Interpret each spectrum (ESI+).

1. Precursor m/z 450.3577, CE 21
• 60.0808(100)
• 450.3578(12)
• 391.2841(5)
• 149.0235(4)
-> Ion formula C27H48NO4+; adduct and structure open. Estimated probability 0.97. Observed at 11.5 min.

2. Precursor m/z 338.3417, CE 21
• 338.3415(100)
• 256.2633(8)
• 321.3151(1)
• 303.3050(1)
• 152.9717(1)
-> Ion formula C22H44NO+; adduct and structure open. Estimated probability 0.96. Observed at 11.5 min.
Possible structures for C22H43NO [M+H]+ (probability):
N-cyclohexylhexadecanamide, CCCCCCCCCCCCCCCC(=O)NC1CCCCC1 0.12
other 0.88

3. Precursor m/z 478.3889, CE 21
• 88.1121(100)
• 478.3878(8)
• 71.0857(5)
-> Ion formula probably C29H52NO4+. Estimated probability 0.74. Observed at 11.6 min.

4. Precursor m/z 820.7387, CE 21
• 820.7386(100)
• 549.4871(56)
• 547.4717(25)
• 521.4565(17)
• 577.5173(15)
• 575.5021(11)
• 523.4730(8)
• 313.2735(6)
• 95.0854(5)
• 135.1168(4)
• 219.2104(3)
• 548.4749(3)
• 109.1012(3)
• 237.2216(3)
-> Lipid: TG 48:2 (C51H94O6, [M+NH4]+). Observed at 11.6 min.

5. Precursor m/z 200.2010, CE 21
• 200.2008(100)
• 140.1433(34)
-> Ion formula C12H26NO+; adduct and structure open. Estimated probability 1.00. Observed at 11.6 min.

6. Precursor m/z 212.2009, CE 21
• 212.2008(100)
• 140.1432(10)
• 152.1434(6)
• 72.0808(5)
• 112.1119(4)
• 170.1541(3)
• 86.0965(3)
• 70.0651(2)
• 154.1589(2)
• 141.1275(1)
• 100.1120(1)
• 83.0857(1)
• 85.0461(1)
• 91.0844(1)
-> Ion formula C13H26NO+; adduct and structure open. Estimated probability 0.99. Observed at 11.6 min.

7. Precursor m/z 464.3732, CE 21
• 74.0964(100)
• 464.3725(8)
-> Ion formula probably C28H50NO4+. Estimated probability 0.78. Observed at 11.6 min.

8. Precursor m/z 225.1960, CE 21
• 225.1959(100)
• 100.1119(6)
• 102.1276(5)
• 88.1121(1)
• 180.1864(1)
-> C13H24N2O, seen as [M+H]+; assigned to Dicyclohexylurea, O=C(NC1CCCCC1)NC1CCCCC1. Estimated probability 0.92. Observed at 11.6 min.
Possible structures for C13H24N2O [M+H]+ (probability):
Dicyclohexylurea, O=C(NC1CCCCC1)NC1CCCCC1 0.92
other 0.08

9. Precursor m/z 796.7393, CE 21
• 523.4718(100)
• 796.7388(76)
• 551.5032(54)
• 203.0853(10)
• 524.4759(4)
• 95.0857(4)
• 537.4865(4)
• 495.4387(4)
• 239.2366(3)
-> triacylglycerol; TG 46:0; C49H94O6; [M+NH4]+. Observed at 11.7 min.

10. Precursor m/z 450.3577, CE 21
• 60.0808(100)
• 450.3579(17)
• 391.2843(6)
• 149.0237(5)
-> Ion formula C27H48NO4+; adduct and structure open. Estimated probability 0.97. Observed at 11.7 min.

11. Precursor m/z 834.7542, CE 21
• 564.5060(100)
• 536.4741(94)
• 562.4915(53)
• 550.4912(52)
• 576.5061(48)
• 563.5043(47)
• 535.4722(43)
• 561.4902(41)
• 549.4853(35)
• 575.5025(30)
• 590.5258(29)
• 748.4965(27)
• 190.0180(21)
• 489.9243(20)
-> Lipid: TG 49:2 (C52H96O6, [M+NH4]+). Observed at 11.7 min.

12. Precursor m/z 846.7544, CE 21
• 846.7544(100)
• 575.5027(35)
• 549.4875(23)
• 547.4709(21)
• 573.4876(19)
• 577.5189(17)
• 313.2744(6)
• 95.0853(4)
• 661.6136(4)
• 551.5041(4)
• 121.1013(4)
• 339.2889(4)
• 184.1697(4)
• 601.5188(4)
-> triacylglycerol; TG 50:3; C53H96O6; [M+NH4]+. Observed at 11.7 min.

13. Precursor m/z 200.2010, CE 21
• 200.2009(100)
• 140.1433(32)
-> Likely formula C12H25NO ([M+H]+, ion C12H26NO+). Estimated probability 0.93. Observed at 11.7 min.

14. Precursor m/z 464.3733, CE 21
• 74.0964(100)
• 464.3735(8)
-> Ion formula probably C28H50NO4+. Estimated probability 0.78. Observed at 11.7 min.

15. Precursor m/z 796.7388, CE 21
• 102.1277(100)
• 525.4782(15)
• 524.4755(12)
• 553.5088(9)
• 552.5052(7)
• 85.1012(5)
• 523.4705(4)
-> Ion formula C49H98NO6+; adduct and structure open. Estimated probability 0.98. Observed at 11.7 min.

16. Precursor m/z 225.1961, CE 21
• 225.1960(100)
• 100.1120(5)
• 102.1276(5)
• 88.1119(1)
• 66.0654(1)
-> C13H24N2O, seen as [M+H]+; assigned to Dicyclohexylurea, O=C(NC1CCCCC1)NC1CCCCC1. Class: Organic carbonic acids and derivatives. Estimated probability 0.92. Observed at 11.7 min.
Possible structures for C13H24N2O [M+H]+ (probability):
Dicyclohexylurea, O=C(NC1CCCCC1)NC1CCCCC1 0.92
other 0.08

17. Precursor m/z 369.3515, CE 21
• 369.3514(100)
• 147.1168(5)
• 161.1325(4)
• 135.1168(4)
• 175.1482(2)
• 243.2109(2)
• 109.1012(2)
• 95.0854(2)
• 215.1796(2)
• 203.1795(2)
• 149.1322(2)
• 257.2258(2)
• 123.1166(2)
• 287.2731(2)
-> Ion formula C27H45+; adduct and structure open. Estimated probability 1.00. Observed at 11.8 min.

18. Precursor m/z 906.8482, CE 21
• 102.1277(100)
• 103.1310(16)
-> Ion formula C57H112NO6+; adduct and structure open. Estimated probability 0.93. Observed at 11.8 min.

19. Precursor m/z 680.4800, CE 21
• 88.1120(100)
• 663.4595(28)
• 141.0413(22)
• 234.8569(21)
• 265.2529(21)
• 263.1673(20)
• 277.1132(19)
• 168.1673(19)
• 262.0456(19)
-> Ion formula C42H67NO4P+; adduct and structure open. Another ion of the same compound would help confirm this. Estimated probability 0.93. Observed at 11.8 min.

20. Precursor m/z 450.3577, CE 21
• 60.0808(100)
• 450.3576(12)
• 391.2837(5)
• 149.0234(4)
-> Ion formula C27H48NO4+; adduct and structure open. Estimated probability 0.97. Observed at 11.8 min.

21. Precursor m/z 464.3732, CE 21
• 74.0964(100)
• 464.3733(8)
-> Ion formula probably C28H50NO4+. Estimated probability 0.78. Observed at 11.9 min.

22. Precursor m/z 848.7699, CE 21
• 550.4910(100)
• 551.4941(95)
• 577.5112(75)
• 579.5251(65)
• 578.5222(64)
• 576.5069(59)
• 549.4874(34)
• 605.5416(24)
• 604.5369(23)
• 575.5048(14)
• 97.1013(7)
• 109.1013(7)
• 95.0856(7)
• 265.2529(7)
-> Lipid: TG 50:2 (C53H98O6, [M+NH4]+). Observed at 11.9 min.

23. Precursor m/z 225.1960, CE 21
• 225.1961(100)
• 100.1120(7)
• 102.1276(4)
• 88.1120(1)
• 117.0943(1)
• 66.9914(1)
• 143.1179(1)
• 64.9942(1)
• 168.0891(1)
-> C13H24N2O, seen as [M+H]+; assigned to Dicyclohexylurea, O=C(NC1CCCCC1)NC1CCCCC1. Estimated probability 0.91. Observed at 11.9 min.
Possible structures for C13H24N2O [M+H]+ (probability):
Dicyclohexylurea, O=C(NC1CCCCC1)NC1CCCCC1 0.91
other 0.09

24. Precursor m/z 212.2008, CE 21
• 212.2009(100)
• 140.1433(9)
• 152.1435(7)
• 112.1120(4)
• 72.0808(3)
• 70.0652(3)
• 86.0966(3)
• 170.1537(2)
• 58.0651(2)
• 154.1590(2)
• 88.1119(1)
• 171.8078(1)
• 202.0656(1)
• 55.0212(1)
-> Ion formula C13H26NO+; adduct and structure open. Estimated probability 0.99. Observed at 11.9 min.

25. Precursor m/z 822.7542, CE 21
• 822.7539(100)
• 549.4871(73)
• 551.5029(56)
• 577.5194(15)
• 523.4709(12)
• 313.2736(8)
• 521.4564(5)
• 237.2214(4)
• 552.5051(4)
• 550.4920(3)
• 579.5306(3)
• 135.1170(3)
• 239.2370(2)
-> Lipid: TG 48:1 (C51H96O6, [M+NH4]+). Observed at 11.9 min.

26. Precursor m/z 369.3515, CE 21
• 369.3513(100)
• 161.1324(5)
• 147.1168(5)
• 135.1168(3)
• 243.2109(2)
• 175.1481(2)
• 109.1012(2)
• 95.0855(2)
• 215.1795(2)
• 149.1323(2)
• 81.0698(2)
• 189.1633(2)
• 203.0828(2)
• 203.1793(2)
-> Ion formula C27H45+; adduct and structure open. Class: Steroids and steroid derivatives. Possibly formed in the source. Estimated probability 1.00. Observed at 11.9 min.

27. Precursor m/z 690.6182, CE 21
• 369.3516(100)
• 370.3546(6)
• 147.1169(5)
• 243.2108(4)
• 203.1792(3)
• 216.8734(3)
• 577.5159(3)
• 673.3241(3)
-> Lipid: CE 20:4 (C47H76O2, [M+NH4]+). Observed at 11.9 min.

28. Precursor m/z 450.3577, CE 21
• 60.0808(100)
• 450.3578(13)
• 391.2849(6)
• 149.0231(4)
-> Ion formula C27H48NO4+; adduct and structure open. Estimated probability 0.97. Observed at 12.0 min.

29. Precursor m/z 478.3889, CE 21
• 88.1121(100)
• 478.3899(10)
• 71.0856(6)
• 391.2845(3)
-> Ion formula probably C29H52NO4+. Estimated probability 0.78. Observed at 12.0 min.

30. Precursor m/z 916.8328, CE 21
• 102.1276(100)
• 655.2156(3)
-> Ion formula C58H110NO6+; adduct and structure open. Estimated probability 0.92. Observed at 12.0 min.

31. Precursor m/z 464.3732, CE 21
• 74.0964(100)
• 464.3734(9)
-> Ion formula probably C28H50NO4+. Estimated probability 0.78. Observed at 12.0 min.

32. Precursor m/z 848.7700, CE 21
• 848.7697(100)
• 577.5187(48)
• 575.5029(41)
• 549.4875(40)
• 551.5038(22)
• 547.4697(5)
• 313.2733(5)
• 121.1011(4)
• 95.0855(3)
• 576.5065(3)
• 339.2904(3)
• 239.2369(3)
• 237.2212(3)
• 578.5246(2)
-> Level 3: TG 50:2 | C53H98O6 | [M+NH4]+. Sum composition; the individual chains are not resolved. Observed at 12.0 min.

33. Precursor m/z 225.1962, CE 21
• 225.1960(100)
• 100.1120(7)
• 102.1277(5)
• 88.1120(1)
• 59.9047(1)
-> C13H24N2O, seen as [M+H]+; assigned to Dicyclohexylurea, O=C(NC1CCCCC1)NC1CCCCC1. Estimated probability 0.92. Observed at 12.0 min.
Possible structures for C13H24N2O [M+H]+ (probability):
Dicyclohexylurea, O=C(NC1CCCCC1)NC1CCCCC1 0.92
other 0.08

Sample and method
Source: Homo sapiens; human cytomegalovirus
Mass spectrometer: Thermo Orbitrap Exploris 240
Dose: 100 ug/mL
Strain: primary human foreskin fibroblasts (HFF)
Method: positive mode, reversed phase C18
Material: cultured primary fibroblast cells
Treatment: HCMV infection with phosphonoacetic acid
Time: 72 hours post infection
Project: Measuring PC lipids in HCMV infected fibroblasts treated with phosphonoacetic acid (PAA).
